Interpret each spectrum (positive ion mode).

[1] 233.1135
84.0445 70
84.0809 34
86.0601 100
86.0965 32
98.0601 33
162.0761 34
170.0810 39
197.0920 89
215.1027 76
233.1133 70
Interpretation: Likely formula C9H16N2O5 ([M+H]+, ion C9H17N2O5+). (p = 0.85). RT 53 s.
Peak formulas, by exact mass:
- m/z 84.0445 C4H6NO+
- m/z 84.0809 C5H10N+
- m/z 86.0601 C4H8NO+
- m/z 86.0965 C5H12N+
- m/z 98.0601 C5H8NO+
- m/z 162.0761 C6H12NO4+
- m/z 170.0810 C8H12NO3+
- m/z 197.0920 C9H13N2O3+
- m/z 215.1027 C9H15N2O4+
- m/z 233.1133 C9H17N2O5+ precursor

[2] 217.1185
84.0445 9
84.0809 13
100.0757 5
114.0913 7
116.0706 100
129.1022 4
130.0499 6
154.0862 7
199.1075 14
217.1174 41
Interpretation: Likely formula C9H16N2O4 ([M+H]+, ion C9H17N2O4+). (p = 0.92). RT 54 s.
Peak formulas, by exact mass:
- m/z 84.0445 C4H6NO+
- m/z 84.0809 C5H10N+
- m/z 100.0757 C5H10NO+
- m/z 114.0913 C6H12NO+
- m/z 116.0706 C5H10NO2+
- m/z 129.1022 C6H13N2O+
- m/z 130.0499 C5H8NO3+
- m/z 154.0862 C8H12NO2+
- m/z 199.1075 C9H15N2O3+
- m/z 217.1174 C9H17N2O4+ precursor

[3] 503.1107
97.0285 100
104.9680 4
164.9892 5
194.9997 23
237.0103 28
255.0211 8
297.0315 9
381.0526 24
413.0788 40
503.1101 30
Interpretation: No confident match or formula. RT 57 s.

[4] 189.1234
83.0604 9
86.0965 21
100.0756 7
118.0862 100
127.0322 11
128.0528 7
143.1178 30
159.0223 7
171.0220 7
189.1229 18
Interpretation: Likely formula C8H16N2O3 ([M+H]+, ion C8H17N2O3+). (p = 0.90). RT 58 s.
Structure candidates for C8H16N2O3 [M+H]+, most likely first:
- 0.16 Ala-Val, CC(N)C(=O)NC(C(=O)O)C(C)C
- 0.84 something else
Peak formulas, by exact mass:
- m/z 83.0604 C4H7N2+
- m/z 86.0965 C5H12N+
- m/z 100.0756 C5H10NO+
- m/z 118.0862 C5H12NO2+
- m/z 143.1178 C7H15N2O+
- m/z 189.1229 C8H17N2O3+ precursor

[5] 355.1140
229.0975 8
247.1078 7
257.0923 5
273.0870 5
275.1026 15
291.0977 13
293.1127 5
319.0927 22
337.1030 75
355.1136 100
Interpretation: Likely formula C15H18N2O8 ([M+H]+, ion C15H19N2O8+). (p = 0.87). RT 60 s.
Structure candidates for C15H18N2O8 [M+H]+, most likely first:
- 0.08 O=C(O)CCCC(NC=CC1=CC(C(=O)O)=NC(C(=O)O)C1)C(=O)O (in silico)
- 0.04 Nc1c(CC(=O)O)c(N)c(CC(=O)O)c(CC(=O)O)c1CCC(=O)O
- 0.03 Nc1c(CCC(=O)O)c(CC(=O)O)c(N)c(CC(=O)O)c1CC(=O)O
- 0.85 something else
Peak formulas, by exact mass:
- m/z 229.0975 C13H13N2O2+
- m/z 247.1078 C13H15N2O3+
- m/z 257.0923 C14H13N2O3+
- m/z 273.0870 C14H13N2O4+
- m/z 275.1026 C14H15N2O4+
- m/z 291.0977 C14H15N2O5+
- m/z 293.1127 C14H17N2O5+
- m/z 319.0927 C15H15N2O6+
- m/z 337.1030 C15H17N2O7+
- m/z 355.1136 C15H19N2O8+ precursor

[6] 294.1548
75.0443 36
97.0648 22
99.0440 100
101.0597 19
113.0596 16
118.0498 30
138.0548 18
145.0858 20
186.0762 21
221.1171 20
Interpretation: Likely formula C12H23NO7 ([M+H]+, ion C12H24NO7+). (p = 0.97). RT 63 s.
Peak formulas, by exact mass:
- m/z 75.0443 C3H7O2+
- m/z 97.0648 C6H9O+
- m/z 99.0440 C5H7O2+
- m/z 101.0597 C5H9O2+
- m/z 113.0596 C6H9O2+
- m/z 118.0498 C4H8NO3+
- m/z 138.0548 C7H8NO2+

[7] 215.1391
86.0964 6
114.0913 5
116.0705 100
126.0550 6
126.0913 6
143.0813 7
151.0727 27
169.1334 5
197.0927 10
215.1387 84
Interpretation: Likely formula C10H18N2O3 ([M+H]+, ion C10H19N2O3+). (p = 0.92). RT 67 s.
Peak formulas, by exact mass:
- m/z 86.0964 C5H12N+
- m/z 114.0913 C6H12NO+
- m/z 116.0705 C5H10NO2+
- m/z 126.0550 C6H8NO2+
- m/z 126.0913 C7H12NO+
- m/z 143.0813 C6H11N2O2+
- m/z 169.1334 C9H17N2O+
- m/z 215.1387 C10H19N2O3+ precursor

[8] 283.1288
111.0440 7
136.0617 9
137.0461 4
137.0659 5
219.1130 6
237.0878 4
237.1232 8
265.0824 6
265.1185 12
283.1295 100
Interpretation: Composition C13H19N2O5+; not identified further. (p = 0.99). RT 73 s.
Peak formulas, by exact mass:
- m/z 111.0440 C6H7O2+
- m/z 137.0461 C7H7NO2+•
- m/z 219.1130 C12H15N2O2+
- m/z 237.0878 C11H13N2O4+
- m/z 237.1232 C12H17N2O3+
- m/z 265.1185 C13H17N2O4+
- m/z 283.1295 C13H19N2O5+ precursor

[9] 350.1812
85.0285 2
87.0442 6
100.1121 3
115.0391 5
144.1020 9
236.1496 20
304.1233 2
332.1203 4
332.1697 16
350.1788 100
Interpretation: Unknown. RT 84 s.

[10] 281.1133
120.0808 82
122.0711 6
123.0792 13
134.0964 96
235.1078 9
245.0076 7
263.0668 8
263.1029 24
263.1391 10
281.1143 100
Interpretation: Likely formula C13H16N2O5 ([M+H]+, ion C13H17N2O5+). (p = 0.97). RT 87 s.
Structure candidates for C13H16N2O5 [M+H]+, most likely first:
- 0.26 H-phe-asp-oh, NC(Cc1ccccc1)C(=O)NC(CC(=O)O)C(=O)O
- 0.07 Asp-Phe, NC(CC(=O)O)C(=O)NC(Cc1ccccc1)C(=O)O
- 0.67 something else
Peak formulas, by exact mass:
- m/z 120.0808 C8H10N+
- m/z 134.0964 C9H12N+
- m/z 235.1078 C12H15N2O3+
- m/z 263.1029 C13H15N2O4+
- m/z 281.1143 C13H17N2O5+ precursor

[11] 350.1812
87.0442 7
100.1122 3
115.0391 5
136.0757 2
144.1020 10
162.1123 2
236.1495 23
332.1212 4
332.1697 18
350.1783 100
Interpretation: Unassigned. RT 90 s.

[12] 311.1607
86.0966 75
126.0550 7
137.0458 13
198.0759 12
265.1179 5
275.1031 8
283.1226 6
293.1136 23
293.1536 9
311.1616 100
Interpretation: Likely formula C15H22N2O5 ([M+H]+, ion C15H23N2O5+). (p = 0.93). RT 91 s.
Structure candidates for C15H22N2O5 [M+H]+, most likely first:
- 0.12 CC(C)CC(N)C(=O)NC(Cc1ccc(O)c(O)c1)C(=O)O
- 0.05 CCC(C)C(N)C(=O)NC(Cc1ccc(O)c(O)c1)C(=O)O (in silico)
- 0.83 something else
Peak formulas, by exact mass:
- m/z 86.0966 C5H12N+
- m/z 126.0550 C6H8NO2+
- m/z 198.0759 C9H12NO4+
- m/z 265.1179 C13H17N2O4+
- m/z 311.1616 C15H23N2O5+ precursor

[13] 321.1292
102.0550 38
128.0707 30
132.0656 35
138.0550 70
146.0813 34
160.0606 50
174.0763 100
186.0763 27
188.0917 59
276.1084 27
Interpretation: Likely formula C12H20N2O8 ([M+H]+, ion C12H21N2O8+). (p = 0.96). RT 93 s.
Peak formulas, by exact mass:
- m/z 102.0550 C4H8NO2+
- m/z 128.0707 C6H10NO2+
- m/z 132.0656 C5H10NO3+
- m/z 138.0550 C7H8NO2+
- m/z 146.0813 C6H12NO3+
- m/z 160.0606 C6H10NO4+
- m/z 174.0763 C7H12NO4+
- m/z 186.0763 C8H12NO4+
- m/z 188.0917 C8H14NO4+
- m/z 276.1084 C11H18NO7+

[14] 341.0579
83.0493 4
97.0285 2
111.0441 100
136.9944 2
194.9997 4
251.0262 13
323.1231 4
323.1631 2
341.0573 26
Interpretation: Unassigned. RT 94 s.

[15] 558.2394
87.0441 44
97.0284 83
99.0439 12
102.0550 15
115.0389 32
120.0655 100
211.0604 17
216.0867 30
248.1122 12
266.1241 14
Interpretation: The ion is best explained as C22H40NO15+. RT 96 s.
Peak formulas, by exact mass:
- m/z 87.0441 C4H7O2+
- m/z 97.0284 C5H5O2+
- m/z 99.0439 C5H7O2+
- m/z 115.0389 C5H7O3+
- m/z 211.0604 C10H11O5+
- m/z 216.0867 C9H14NO5+
- m/z 248.1122 C10H18NO6+
- m/z 266.1241 C10H20NO7+

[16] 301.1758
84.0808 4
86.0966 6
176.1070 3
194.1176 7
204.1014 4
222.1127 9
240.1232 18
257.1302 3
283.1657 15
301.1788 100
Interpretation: No confident match or formula. RT 119 s.

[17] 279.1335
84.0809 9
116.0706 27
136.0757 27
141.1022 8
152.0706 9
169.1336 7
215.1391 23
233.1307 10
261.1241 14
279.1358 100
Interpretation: Not annotated. RT 126 s.

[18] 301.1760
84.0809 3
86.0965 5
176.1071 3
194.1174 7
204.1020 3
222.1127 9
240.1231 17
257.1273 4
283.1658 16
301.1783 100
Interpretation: Unknown. RT 126 s.

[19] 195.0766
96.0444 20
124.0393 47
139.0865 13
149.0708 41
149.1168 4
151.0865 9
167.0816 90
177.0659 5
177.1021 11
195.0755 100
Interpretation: Composition C9H11N2O3+; not identified further. (p = 1.00). RT 127 s.
Peak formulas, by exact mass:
- m/z 96.0444 C5H6NO+
- m/z 124.0393 C6H6NO2+
- m/z 139.0865 C7H11N2O+
- m/z 149.0708 C8H9N2O+
- m/z 151.0865 C8H11N2O+
- m/z 167.0816 C8H11N2O2+
- m/z 177.0659 C9H9N2O2+
- m/z 195.0755 C9H11N2O3+ precursor

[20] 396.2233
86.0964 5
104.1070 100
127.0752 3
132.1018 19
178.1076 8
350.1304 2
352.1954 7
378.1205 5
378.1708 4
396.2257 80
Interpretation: No annotation. RT 132 s.

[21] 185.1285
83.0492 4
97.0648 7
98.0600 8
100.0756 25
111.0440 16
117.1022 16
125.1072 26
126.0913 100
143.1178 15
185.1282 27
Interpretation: Composition C9H17N2O2+; not identified further. (p = 1.00). RT 133 s.
Peak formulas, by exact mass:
- m/z 83.0492 C5H7O+
- m/z 97.0648 C6H9O+
- m/z 98.0600 C5H8NO+
- m/z 100.0756 C5H10NO+
- m/z 111.0440 C6H7O2+
- m/z 117.1022 C5H13N2O+
- m/z 125.1072 C7H13N2+
- m/z 126.0913 C7H12NO+
- m/z 143.1178 C7H15N2O+
- m/z 185.1282 C9H17N2O2+ precursor

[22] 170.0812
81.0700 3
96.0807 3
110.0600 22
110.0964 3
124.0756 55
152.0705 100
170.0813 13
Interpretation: Composition C8H12NO3+; not identified further. (p = 1.00). RT 143 s.
Peak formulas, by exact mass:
- m/z 110.0600 C6H8NO+
- m/z 124.0756 C7H10NO+
- m/z 152.0705 C8H10NO2+
- m/z 170.0813 C8H12NO3+ precursor

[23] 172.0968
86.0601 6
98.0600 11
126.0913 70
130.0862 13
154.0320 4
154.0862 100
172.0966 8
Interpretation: Likely formula C8H13NO3 ([M+H]+, ion C8H14NO3+). (p = 0.98). RT 149 s.
Structure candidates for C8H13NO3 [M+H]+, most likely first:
- 0.17 4-oxo-4-pyrrolidin-1-ylbutanoic acid, O=C(O)CCC(=O)N1CCCC1
- 0.04 4-(2-oxopyrrolidin-1-yl)butanoic acid, O=C(O)CCCN1CCCC1=O
- 0.79 something else
Peak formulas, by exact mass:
- m/z 86.0601 C4H8NO+
- m/z 98.0600 C5H8NO+
- m/z 126.0913 C7H12NO+
- m/z 130.0862 C6H12NO2+
- m/z 154.0862 C8H12NO2+
- m/z 172.0966 C8H14NO3+ precursor

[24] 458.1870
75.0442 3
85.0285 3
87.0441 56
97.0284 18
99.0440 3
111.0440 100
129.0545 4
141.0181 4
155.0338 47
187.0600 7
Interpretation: Likely formula C17H28O13 ([M+NH4]+, ion C17H32NO13+). (p = 0.99). RT 150 s.
Peak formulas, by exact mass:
- m/z 87.0441 C4H7O2+
- m/z 97.0284 C5H5O2+
- m/z 111.0440 C6H7O2+
- m/z 141.0181 C6H5O4+
- m/z 155.0338 C7H7O4+
- m/z 187.0600 C8H11O5+

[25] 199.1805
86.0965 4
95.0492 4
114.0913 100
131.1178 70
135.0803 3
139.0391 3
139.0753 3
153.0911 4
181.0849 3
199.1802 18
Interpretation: Likely formula C11H22N2O ([M+H]+, ion C11H23N2O+). (p = 0.93). RT 157 s.
Structure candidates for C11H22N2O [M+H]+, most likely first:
- 0.16 CC(=O)NCCCCNC1CCCC1
- 0.84 something else
Peak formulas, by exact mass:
- m/z 95.0492 C6H7O+
- m/z 114.0913 C6H12NO+
- m/z 131.1178 C6H15N2O+
- m/z 199.1802 C11H23N2O+ precursor

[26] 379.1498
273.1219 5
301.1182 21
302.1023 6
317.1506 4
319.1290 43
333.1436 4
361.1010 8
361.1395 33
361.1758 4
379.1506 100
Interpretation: Composition C18H23N2O7+; not identified further. (p = 0.92). RT 164 s.
Peak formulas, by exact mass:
- m/z 301.1182 C16H17N2O4+
- m/z 302.1023 C16H16NO5+
- m/z 317.1506 C17H21N2O4+
- m/z 319.1290 C16H19N2O5+
- m/z 333.1436 C17H21N2O5+
- m/z 361.1395 C18H21N2O6+
- m/z 379.1506 C18H23N2O7+ precursor

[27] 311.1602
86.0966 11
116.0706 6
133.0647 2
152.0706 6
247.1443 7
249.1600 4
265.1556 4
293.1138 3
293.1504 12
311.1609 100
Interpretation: Best ion formula, uncertain: C15H23N2O5+. (p = 0.76). RT 169 s.
Peak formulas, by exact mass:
- m/z 86.0966 C5H12N+
- m/z 116.0706 C5H10NO2+
- m/z 133.0647 C9H9O+
- m/z 152.0706 C8H10NO2+
- m/z 247.1443 C14H19N2O2+
- m/z 249.1600 C14H21N2O2+
- m/z 293.1504 C15H21N2O4+
- m/z 311.1609 C15H23N2O5+ precursor

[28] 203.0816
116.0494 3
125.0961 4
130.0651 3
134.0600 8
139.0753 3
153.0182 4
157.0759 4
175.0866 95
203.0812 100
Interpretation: Composition C11H11N2O2+; not identified further. (p = 1.00). RT 171 s.
Peak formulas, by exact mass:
- m/z 134.0600 C8H8NO+
- m/z 157.0759 C10H9N2+
- m/z 175.0866 C10H11N2O+
- m/z 203.0812 C11H11N2O2+ precursor

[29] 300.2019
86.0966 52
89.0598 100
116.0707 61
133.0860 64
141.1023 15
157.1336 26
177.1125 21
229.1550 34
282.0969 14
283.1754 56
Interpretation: Composition C12H30NO7+; not identified further. (p = 0.99). RT 179 s.
Peak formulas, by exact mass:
- m/z 89.0598 C4H9O2+
- m/z 283.1754 C12H27O7+

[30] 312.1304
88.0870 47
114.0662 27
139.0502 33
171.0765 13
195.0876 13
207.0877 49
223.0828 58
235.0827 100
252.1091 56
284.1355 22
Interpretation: Likely formula C12H17N5O5 ([M+H]+, ion C12H18N5O5+). (p = 0.87). RT 190 s.
Peak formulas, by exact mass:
- m/z 88.0870 C3H10N3+
- m/z 114.0662 C4H8N3O+
- m/z 139.0502 C6H7N2O2+
- m/z 171.0765 C7H11N2O3+
- m/z 195.0876 C8H11N4O2+
- m/z 207.0877 C9H11N4O2+
- m/z 223.0828 C9H11N4O3+
- m/z 235.0827 C10H11N4O3+
- m/z 252.1091 C10H14N5O3+
- m/z 284.1355 C11H18N5O4+

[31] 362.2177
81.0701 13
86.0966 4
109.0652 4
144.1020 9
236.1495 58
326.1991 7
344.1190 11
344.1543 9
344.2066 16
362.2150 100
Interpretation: Unassigned. RT 196 s.

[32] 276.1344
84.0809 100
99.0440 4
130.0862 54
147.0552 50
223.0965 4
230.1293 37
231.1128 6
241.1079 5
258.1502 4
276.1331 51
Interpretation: Likely formula C14H17N3O3 ([M+H]+, ion C14H18N3O3+). (p = 0.88). RT 198 s.
Peak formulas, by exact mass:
- m/z 84.0809 C5H10N+
- m/z 130.0862 C6H12NO2+
- m/z 147.0552 C8H7N2O+
- m/z 230.1293 C13H16N3O+
- m/z 231.1128 C13H15N2O2+
- m/z 276.1331 C14H18N3O3+ precursor

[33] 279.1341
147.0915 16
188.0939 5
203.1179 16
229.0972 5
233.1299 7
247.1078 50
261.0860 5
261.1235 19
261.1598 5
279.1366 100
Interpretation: Not annotated. RT 203 s.

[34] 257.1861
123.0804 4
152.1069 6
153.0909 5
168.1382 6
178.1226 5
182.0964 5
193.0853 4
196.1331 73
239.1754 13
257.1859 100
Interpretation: Likely formula C13H24N2O3 ([M+H]+, ion C13H25N2O3+). (p = 0.82). RT 205 s.
Peak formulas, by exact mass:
- m/z 152.1069 C9H14NO+
- m/z 153.0909 C9H13O2+
- m/z 168.1382 C10H18NO+
- m/z 178.1226 C11H16NO+
- m/z 196.1331 C11H18NO2+
- m/z 239.1754 C13H23N2O2+
- m/z 257.1859 C13H25N2O3+ precursor

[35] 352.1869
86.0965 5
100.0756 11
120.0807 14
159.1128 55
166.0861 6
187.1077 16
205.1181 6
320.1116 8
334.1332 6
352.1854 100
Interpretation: Likely formula C17H25N3O5 ([M+H]+, ion C17H26N3O5+). (p = 0.97). RT 207 s.
Peak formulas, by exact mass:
- m/z 86.0965 C5H12N+
- m/z 100.0756 C5H10NO+
- m/z 120.0807 C8H10N+
- m/z 159.1128 C7H15N2O2+
- m/z 166.0861 C9H12NO2+
- m/z 187.1077 C8H15N2O3+
- m/z 205.1181 C8H17N2O4+
- m/z 352.1854 C17H26N3O5+ precursor

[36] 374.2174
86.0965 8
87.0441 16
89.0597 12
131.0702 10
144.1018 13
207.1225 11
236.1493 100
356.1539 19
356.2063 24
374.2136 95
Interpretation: Not annotated. RT 211 s.

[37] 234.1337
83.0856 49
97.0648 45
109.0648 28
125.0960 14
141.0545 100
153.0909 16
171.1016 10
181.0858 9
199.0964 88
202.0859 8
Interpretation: Likely formula C10H16O5 ([M+NH4]+, ion C10H20NO5+). (p = 0.98). RT 213 s.
Peak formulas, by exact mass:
- m/z 83.0856 C6H11+
- m/z 97.0648 C6H9O+
- m/z 109.0648 C7H9O+
- m/z 125.0960 C8H13O+
- m/z 141.0545 C7H9O3+
- m/z 153.0909 C9H13O2+
- m/z 171.1016 C9H15O3+
- m/z 181.0858 C10H13O3+
- m/z 199.0964 C10H15O4+

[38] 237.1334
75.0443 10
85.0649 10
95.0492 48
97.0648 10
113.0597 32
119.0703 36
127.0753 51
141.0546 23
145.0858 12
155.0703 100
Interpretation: Likely formula C10H20O6 ([M+H]+, ion C10H21O6+). (p = 0.99). RT 214 s.
Peak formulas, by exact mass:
- m/z 75.0443 C3H7O2+
- m/z 85.0649 C5H9O+
- m/z 95.0492 C6H7O+
- m/z 97.0648 C6H9O+
- m/z 113.0597 C6H9O2+
- m/z 119.0703 C5H11O3+
- m/z 127.0753 C7H11O2+
- m/z 141.0546 C7H9O3+
- m/z 155.0703 C8H11O3+

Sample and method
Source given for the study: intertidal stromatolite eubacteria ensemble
MS platform: Q Exactive
Method: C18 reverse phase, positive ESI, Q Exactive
Setting: stromatolite barrage pool
Site: S7
Material: pool water (dissolved organic matter)
Study: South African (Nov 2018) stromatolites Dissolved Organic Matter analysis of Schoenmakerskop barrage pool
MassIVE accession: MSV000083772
